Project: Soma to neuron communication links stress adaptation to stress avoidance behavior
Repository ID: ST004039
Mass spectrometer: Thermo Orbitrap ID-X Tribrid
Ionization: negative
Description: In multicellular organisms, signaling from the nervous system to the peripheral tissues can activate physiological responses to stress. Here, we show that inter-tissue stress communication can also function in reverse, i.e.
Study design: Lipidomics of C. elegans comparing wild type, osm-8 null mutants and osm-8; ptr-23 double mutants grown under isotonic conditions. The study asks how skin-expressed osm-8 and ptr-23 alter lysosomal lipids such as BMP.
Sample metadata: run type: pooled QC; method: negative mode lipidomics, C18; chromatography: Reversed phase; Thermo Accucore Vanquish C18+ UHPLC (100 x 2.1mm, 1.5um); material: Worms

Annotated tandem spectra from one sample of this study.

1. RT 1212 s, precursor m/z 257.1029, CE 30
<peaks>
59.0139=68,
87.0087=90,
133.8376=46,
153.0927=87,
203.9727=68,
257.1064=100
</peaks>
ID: The ion is C12H17O6-.
Peak formulas, by exact mass: 59.0139 C2H3O2-; 87.0087 C3H3O3-; 153.0927 C9H13O2-

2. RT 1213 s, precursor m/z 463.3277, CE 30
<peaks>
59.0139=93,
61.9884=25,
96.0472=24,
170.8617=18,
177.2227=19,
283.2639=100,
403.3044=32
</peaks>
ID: The ion is C24H47O8-. Another ion of the same compound would help confirm this.
Peak formulas, by exact mass: 59.0139 C2H3O2-; 283.2639 C18H35O2-

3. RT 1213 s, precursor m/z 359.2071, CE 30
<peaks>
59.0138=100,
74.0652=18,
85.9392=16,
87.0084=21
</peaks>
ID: The ion is C18H31O7-.
Peak formulas, by exact mass: 59.0138 C2H3O2-; 87.0084 C3H3O3-

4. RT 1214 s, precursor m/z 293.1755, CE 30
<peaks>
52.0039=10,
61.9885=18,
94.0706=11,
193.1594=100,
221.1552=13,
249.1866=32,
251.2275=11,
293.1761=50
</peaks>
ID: The ion is C17H25O4-.
Peak formulas, by exact mass: 193.1594 C13H21O-; 221.1552 C14H21O2- loss of C3H4O2; 249.1866 C16H25O2- loss of CO2; 293.1761 C17H25O4- precursor

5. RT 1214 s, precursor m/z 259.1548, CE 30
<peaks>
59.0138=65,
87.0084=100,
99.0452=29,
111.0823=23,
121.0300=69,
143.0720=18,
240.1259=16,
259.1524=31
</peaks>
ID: The ion is C13H23O5-.
Peak formulas, by exact mass: 59.0138 C2H3O2-; 87.0084 C3H3O3-; 99.0452 C5H7O2-; 111.0823 C7H11O-; 121.0300 C7H5O2-; 143.0720 C7H11O3-; 259.1524 C13H23O5- precursor

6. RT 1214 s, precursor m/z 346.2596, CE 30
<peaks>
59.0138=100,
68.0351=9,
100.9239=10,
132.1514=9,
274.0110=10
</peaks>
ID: The ion is C18H36NO5-.
Peak formulas, by exact mass: 59.0138 C2H3O2-

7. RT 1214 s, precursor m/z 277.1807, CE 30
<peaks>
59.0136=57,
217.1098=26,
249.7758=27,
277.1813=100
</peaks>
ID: The ion is C17H25O3-.
Peak formulas, by exact mass: 59.0136 C2H3O2-; 277.1813 C17H25O3- precursor

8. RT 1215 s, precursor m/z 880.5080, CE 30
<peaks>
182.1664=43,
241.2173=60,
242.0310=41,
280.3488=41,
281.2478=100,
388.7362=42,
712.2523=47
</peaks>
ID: Not annotated.
